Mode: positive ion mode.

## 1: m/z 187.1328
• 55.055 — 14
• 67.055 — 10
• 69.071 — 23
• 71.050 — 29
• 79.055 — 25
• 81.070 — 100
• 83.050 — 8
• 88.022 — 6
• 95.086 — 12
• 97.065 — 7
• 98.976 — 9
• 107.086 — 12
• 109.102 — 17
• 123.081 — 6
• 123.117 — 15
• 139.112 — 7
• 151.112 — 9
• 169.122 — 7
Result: Composition C10H19O3+; not identified further. Energy setting: 27.5.
Annotated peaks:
m/z 55.055 C4H7+
m/z 67.055 C5H7+
m/z 69.071 C5H9+
m/z 71.050 C4H7O+
m/z 79.055 C6H7+
m/z 81.070 C6H9+
m/z 83.050 C5H7O+
m/z 95.086 C7H11+ (C3H8O3 lost)
m/z 97.065 C6H9O+ (C4H10O2 lost)
m/z 107.086 C8H11+ (C2H8O3 lost)
m/z 109.102 C8H13+ (C2H6O3 lost)
m/z 123.081 C8H11O+ (C2H8O2 lost)
m/z 123.117 C9H15+ (CH2O2 + H2O lost)
m/z 139.112 C9H15O+ (CH4O2 lost)
m/z 151.112 C10H15O+ (2 H2O lost)
m/z 169.122 C10H17O2+ (H2O lost)

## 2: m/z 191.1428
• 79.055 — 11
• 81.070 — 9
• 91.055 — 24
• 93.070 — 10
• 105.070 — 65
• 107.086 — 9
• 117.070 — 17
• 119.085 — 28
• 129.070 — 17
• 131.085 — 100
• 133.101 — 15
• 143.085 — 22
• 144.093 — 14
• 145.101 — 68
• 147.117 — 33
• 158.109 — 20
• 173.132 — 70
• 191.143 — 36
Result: Composition C13H19O+; not identified further. Energy setting: 27.5.
Annotated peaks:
m/z 79.055 C6H7+
m/z 81.070 C6H9+
m/z 91.055 C7H7+
m/z 93.070 C7H9+ (C6H10O lost)
m/z 105.070 C8H9+ (C5H10O lost)
m/z 107.086 C8H11+ (C5H8O lost)
m/z 117.070 C9H9+ (C4H10O lost)
m/z 119.085 C9H11+ (C4H8O lost)
m/z 129.070 C10H9+ (C3H10O lost)
m/z 131.085 C10H11+ (C3H8O lost)
m/z 133.101 C10H13+ (C3H6O lost)
m/z 143.085 C11H11+ (C2H8O lost)
m/z 144.093 C11H12+•
m/z 145.101 C11H13+ (C2H6O lost)
m/z 147.117 C11H15+ (C2H4O lost)
m/z 158.109 C12H14+•
m/z 173.132 C13H17+ (H2O lost)
m/z 191.143 C13H19O+ (precursor)

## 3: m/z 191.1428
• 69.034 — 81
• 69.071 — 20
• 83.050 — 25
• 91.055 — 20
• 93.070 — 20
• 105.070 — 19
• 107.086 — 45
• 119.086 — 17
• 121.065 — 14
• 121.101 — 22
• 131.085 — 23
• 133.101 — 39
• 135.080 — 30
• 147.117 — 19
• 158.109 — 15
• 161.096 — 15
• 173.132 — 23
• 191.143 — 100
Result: Ion C13H19O+, likely [M+H]+ of C13H18O; structure open. Energy setting: 27.5.
Chance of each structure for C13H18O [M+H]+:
4-[(E)-but-2-enylidene]-3,5,5-trimethylcyclohex-2-en-1-one, CC=CC=C1C(C)=CC(=O)CC1(C)C: 0.28
Damascenone, CC=CC(=O)C1=C(C)C=CCC1(C)C: 0.26
1,5,9-trimethylbicyclo[4.3.1]deca-4,8-dien-3-one, CC1=CC(=O)CC2(C)CC1CC=C2C: 0.04
4,8,8a-trimethyl-1,4a,5,6-tetrahydronaphthalen-2-one, CC1=CC(=O)CC2(C)C(C)=CCCC12: 0.04
5,5,7-trimethyl-3,4,4a,6-tetrahydronaphthalen-2-one, CC1=CC2=CC(=O)CCC2C(C)(C)C1: 0.03
none of these: 0.35
Annotated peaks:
m/z 69.034 C4H5O+
m/z 69.071 C5H9+
m/z 83.050 C5H7O+
m/z 91.055 C7H7+
m/z 93.070 C7H9+ (C6H10O lost)
m/z 105.070 C8H9+ (C5H10O lost)
m/z 107.086 C8H11+ (C5H8O lost)
m/z 119.086 C9H11+ (C4H8O lost)
m/z 121.065 C8H9O+ (C5H10 lost)
m/z 121.101 C9H13+ (C4H6O lost)
m/z 131.085 C10H11+ (C3H8O lost)
m/z 133.101 C10H13+ (C3H6O lost)
m/z 135.080 C9H11O+ (C4H8 lost)
m/z 147.117 C11H15+ (C2H4O lost)
m/z 158.109 C12H14+•
m/z 161.096 C11H13O+ (C2H6 lost)
m/z 173.132 C13H17+ (H2O lost)
m/z 191.143 C13H19O+ (precursor)

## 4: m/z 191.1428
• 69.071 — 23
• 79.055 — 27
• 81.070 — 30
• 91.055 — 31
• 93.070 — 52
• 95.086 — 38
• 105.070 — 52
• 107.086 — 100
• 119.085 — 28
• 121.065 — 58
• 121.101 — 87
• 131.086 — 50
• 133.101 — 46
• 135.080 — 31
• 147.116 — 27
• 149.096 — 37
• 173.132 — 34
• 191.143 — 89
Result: Level 3: related to the [M+H-2H2O]+ ion of Dihydrojasmonic Acid, CCCCCC1C(=O)CCC1CC(=O)O, with +CH2 (+14.0157 Da). Ion formula C13H19O+. Most simply one more CH2 (methylated form or homolog), position undetermined. The scaffold is a hypothesis. Energy setting: 27.5.
Annotated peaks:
m/z 69.071 C5H9+
m/z 79.055 C6H7+
m/z 81.070 C6H9+
m/z 91.055 C7H7+
m/z 93.070 C7H9+ (C6H10O lost)
m/z 95.086 C7H11+ (C6H8O lost)
m/z 105.070 C8H9+ (C5H10O lost)
m/z 107.086 C8H11+ (C5H8O lost)
m/z 119.085 C9H11+ (C4H8O lost)
m/z 121.065 C8H9O+ (C5H10 lost)
m/z 121.101 C9H13+ (C4H6O lost)
m/z 131.086 C10H11+ (C3H8O lost)
m/z 133.101 C10H13+ (C3H6O lost)
m/z 135.080 C9H11O+ (C4H8 lost)
m/z 147.116 C11H15+ (C2H4O lost)
m/z 149.096 C10H13O+ (C3H6 lost)
m/z 173.132 C13H17+ (H2O lost)
m/z 191.143 C13H19O+ (precursor)

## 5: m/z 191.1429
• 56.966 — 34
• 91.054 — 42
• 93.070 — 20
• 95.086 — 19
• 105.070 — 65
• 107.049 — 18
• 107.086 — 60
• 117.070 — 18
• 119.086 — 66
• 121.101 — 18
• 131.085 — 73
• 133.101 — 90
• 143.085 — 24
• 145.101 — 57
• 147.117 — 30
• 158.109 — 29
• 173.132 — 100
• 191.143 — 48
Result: Composition C13H19O+; not identified further. Energy setting: 27.5.
Annotated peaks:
m/z 91.054 C7H7+
m/z 93.070 C7H9+ (C6H10O lost)
m/z 95.086 C7H11+ (C6H8O lost)
m/z 105.070 C8H9+ (C5H10O lost)
m/z 107.049 C7H7O+ (C6H12 lost)
m/z 107.086 C8H11+ (C5H8O lost)
m/z 117.070 C9H9+ (C4H10O lost)
m/z 119.086 C9H11+ (C4H8O lost)
m/z 121.101 C9H13+ (C4H6O lost)
m/z 131.085 C10H11+ (C3H8O lost)
m/z 133.101 C10H13+ (C3H6O lost)
m/z 143.085 C11H11+ (C2H8O lost)
m/z 145.101 C11H13+ (C2H6O lost)
m/z 147.117 C11H15+ (C2H4O lost)
m/z 158.109 C12H14+•
m/z 173.132 C13H17+ (H2O lost)
m/z 191.143 C13H19O+ (precursor)

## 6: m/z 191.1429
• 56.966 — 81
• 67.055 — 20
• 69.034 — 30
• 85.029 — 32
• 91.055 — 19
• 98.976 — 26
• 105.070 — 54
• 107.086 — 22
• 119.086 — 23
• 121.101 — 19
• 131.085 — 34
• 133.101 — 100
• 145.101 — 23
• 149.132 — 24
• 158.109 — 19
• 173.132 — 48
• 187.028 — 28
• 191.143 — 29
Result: Composition C13H19O+; not identified further. Energy setting: 27.5.
Chance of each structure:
Megastigmatrienone, C=CC=CC1C(C)=CC(=O)CC1(C)C as [M+H]+: 0.12
4-(2,4,4-trimethylcyclohexa-1,5-dien-1-yl)but-3-en-2-one, CC(=O)C=CC1=C(C)CC(C)(C)C=C1 as [M+H]+: 0.09
10-Isopropenyl-3,7-cyclodecadien-1-one, C=C(C)C1CC=CCCC=CCC1=O as [M+H]+: 0.07
hydroxy-beta-ionone, CC(=O)C=CC1=C(C)CC(O)CC1(C)C as [M+H-H2O]+: 0.05
none of these: 0.67
Annotated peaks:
m/z 67.055 C5H7+
m/z 69.034 C4H5O+
m/z 91.055 C7H7+
m/z 105.070 C8H9+ (C5H10O lost)
m/z 107.086 C8H11+ (C5H8O lost)
m/z 119.086 C9H11+ (C4H8O lost)
m/z 121.101 C9H13+ (C4H6O lost)
m/z 131.085 C10H11+ (C3H8O lost)
m/z 133.101 C10H13+ (C3H6O lost)
m/z 145.101 C11H13+ (C2H6O lost)
m/z 149.132 C11H17+ (C2H2O lost)
m/z 158.109 C12H14+•
m/z 173.132 C13H17+ (H2O lost)
m/z 191.143 C13H19O+ (precursor)

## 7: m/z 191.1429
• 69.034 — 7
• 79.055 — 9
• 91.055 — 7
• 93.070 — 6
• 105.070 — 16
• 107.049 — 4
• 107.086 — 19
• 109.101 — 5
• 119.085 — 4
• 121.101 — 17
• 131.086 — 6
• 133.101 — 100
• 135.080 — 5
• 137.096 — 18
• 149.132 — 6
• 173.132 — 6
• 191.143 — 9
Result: Composition C13H19O+; not identified further. Energy setting: 27.5.
Chance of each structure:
CC1=CC(=O)CC(C)(C)C1C=CC(C)O as [M+H-H2O]+: 0.08
4-(2,6,6-Trimethylcyclohexa-1,3-dienyl)but-3-en-2-one, CC(=O)C=CC1=C(C)C=CCC1(C)C as [M+H]+: 0.05
CC(=O)C=CC1C(C)=CCC(O)C1(C)C as [M+H-H2O]+: 0.04
Megastigmatrienone, C=CC=CC1C(C)=CC(=O)CC1(C)C as [M+H]+: 0.03
none of these: 0.80
Annotated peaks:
m/z 69.034 C4H5O+
m/z 79.055 C6H7+
m/z 91.055 C7H7+
m/z 93.070 C7H9+ (C6H10O lost)
m/z 105.070 C8H9+ (C5H10O lost)
m/z 107.049 C7H7O+ (C6H12 lost)
m/z 107.086 C8H11+ (C5H8O lost)
m/z 109.101 C8H13+ (C5H6O lost)
m/z 119.085 C9H11+ (C4H8O lost)
m/z 121.101 C9H13+ (C4H6O lost)
m/z 131.086 C10H11+ (C3H8O lost)
m/z 133.101 C10H13+ (C3H6O lost)
m/z 135.080 C9H11O+ (C4H8 lost)
m/z 137.096 C9H13O+ (C4H6 lost)
m/z 149.132 C11H17+ (C2H2O lost)
m/z 173.132 C13H17+ (H2O lost)
m/z 191.143 C13H19O+ (precursor)

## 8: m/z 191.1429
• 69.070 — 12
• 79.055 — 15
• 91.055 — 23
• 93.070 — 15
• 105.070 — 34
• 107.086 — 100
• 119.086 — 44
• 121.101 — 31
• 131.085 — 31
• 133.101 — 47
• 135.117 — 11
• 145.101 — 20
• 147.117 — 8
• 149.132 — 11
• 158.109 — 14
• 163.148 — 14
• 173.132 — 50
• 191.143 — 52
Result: Composition C13H19O+; not identified further. Energy setting: 27.5.
Annotated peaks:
m/z 69.070 C5H9+
m/z 79.055 C6H7+
m/z 91.055 C7H7+
m/z 93.070 C7H9+ (C6H10O lost)
m/z 105.070 C8H9+ (C5H10O lost)
m/z 107.086 C8H11+ (C5H8O lost)
m/z 119.086 C9H11+ (C4H8O lost)
m/z 121.101 C9H13+ (C4H6O lost)
m/z 131.085 C10H11+ (C3H8O lost)
m/z 133.101 C10H13+ (C3H6O lost)
m/z 135.117 C10H15+ (C3H4O lost)
m/z 145.101 C11H13+ (C2H6O lost)
m/z 147.117 C11H15+ (C2H4O lost)
m/z 149.132 C11H17+ (C2H2O lost)
m/z 158.109 C12H14+•
m/z 163.148 C12H19+ (CO lost)
m/z 173.132 C13H17+ (H2O lost)
m/z 191.143 C13H19O+ (precursor)

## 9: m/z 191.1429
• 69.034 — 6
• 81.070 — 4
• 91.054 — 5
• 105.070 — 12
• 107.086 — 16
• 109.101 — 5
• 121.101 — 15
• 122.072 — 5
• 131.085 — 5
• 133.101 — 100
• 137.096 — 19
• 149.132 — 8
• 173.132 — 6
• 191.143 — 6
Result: Composition C13H19O+; not identified further. Energy setting: 27.5.
Chance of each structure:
CC1=CC(=O)CC(C)(C)C1C=CC(C)O as [M+H-H2O]+: 0.08
4-(2,6,6-Trimethylcyclohexa-1,3-dienyl)but-3-en-2-one, CC(=O)C=CC1=C(C)C=CCC1(C)C as [M+H]+: 0.05
CC(=O)C=CC1C(C)=CCC(O)C1(C)C as [M+H-H2O]+: 0.04
Megastigmatrienone, C=CC=CC1C(C)=CC(=O)CC1(C)C as [M+H]+: 0.03
none of these: 0.80
Annotated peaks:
m/z 69.034 C4H5O+
m/z 81.070 C6H9+
m/z 91.054 C7H7+
m/z 105.070 C8H9+ (C5H10O lost)
m/z 107.086 C8H11+ (C5H8O lost)
m/z 109.101 C8H13+ (C5H6O lost)
m/z 121.101 C9H13+ (C4H6O lost)
m/z 131.085 C10H11+ (C3H8O lost)
m/z 133.101 C10H13+ (C3H6O lost)
m/z 137.096 C9H13O+ (C4H6 lost)
m/z 149.132 C11H17+ (C2H2O lost)
m/z 173.132 C13H17+ (H2O lost)
m/z 191.143 C13H19O+ (precursor)

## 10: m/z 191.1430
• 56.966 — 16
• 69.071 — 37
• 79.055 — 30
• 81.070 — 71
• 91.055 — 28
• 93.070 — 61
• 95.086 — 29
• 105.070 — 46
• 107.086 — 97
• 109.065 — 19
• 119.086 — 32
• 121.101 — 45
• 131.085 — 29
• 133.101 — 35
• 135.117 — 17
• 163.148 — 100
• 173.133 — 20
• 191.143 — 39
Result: Composition C13H19O+; not identified further. Energy setting: 27.5.
Annotated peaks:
m/z 69.071 C5H9+
m/z 79.055 C6H7+
m/z 81.070 C6H9+
m/z 91.055 C7H7+
m/z 93.070 C7H9+ (C6H10O lost)
m/z 95.086 C7H11+ (C6H8O lost)
m/z 105.070 C8H9+ (C5H10O lost)
m/z 107.086 C8H11+ (C5H8O lost)
m/z 109.065 C7H9O+ (C6H10 lost)
m/z 119.086 C9H11+ (C4H8O lost)
m/z 121.101 C9H13+ (C4H6O lost)
m/z 131.085 C10H11+ (C3H8O lost)
m/z 133.101 C10H13+ (C3H6O lost)
m/z 135.117 C10H15+ (C3H4O lost)
m/z 163.148 C12H19+ (CO lost)
m/z 173.133 C13H17+ (H2O lost)
m/z 191.143 C13H19O+ (precursor)

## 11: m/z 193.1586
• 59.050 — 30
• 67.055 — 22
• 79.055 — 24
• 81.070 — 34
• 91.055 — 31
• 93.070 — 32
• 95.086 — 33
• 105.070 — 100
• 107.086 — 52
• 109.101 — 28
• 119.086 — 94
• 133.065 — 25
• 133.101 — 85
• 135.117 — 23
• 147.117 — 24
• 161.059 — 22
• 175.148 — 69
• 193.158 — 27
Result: Composition C13H21O+; not identified further. Energy setting: 27.5.
Annotated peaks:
m/z 59.050 C3H7O+
m/z 67.055 C5H7+
m/z 79.055 C6H7+
m/z 81.070 C6H9+
m/z 91.055 C7H7+
m/z 93.070 C7H9+
m/z 95.086 C7H11+ (C6H10O lost)
m/z 105.070 C8H9+ (C5H12O lost)
m/z 107.086 C8H11+ (C5H10O lost)
m/z 109.101 C8H13+ (C5H8O lost)
m/z 119.086 C9H11+ (C4H10O lost)
m/z 133.101 C10H13+ (C3H8O lost)
m/z 135.117 C10H15+ (C3H6O lost)
m/z 147.117 C11H15+ (C2H6O lost)
m/z 175.148 C13H19+ (H2O lost)
m/z 193.158 C13H21O+ (precursor)

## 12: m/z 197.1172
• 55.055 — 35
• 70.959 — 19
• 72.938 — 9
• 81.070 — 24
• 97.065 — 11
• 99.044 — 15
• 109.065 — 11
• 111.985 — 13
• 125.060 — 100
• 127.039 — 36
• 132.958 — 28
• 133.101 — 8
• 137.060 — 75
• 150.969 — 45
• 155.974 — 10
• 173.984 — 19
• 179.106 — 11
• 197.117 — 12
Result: Composition C11H17O3+; not identified further. Energy setting: 27.5.
Annotated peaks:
m/z 55.055 C4H7+
m/z 81.070 C6H9+
m/z 97.065 C6H9O+
m/z 99.044 C5H7O2+ (C6H10O lost)
m/z 109.065 C7H9O+ (C4H8O2 lost)
m/z 125.060 C7H9O2+ (C4H8O lost)
m/z 127.039 C6H7O3+ (C5H10 lost)
m/z 133.101 C10H13+ (CH2O2 + H2O lost)
m/z 137.060 C8H9O2+ (C3H8O lost)
m/z 179.106 C11H15O2+ (H2O lost)
m/z 197.117 C11H17O3+ (precursor)

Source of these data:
Organism listed for the study: Cercis glabra
Instrument: Q Exactive
Dataset: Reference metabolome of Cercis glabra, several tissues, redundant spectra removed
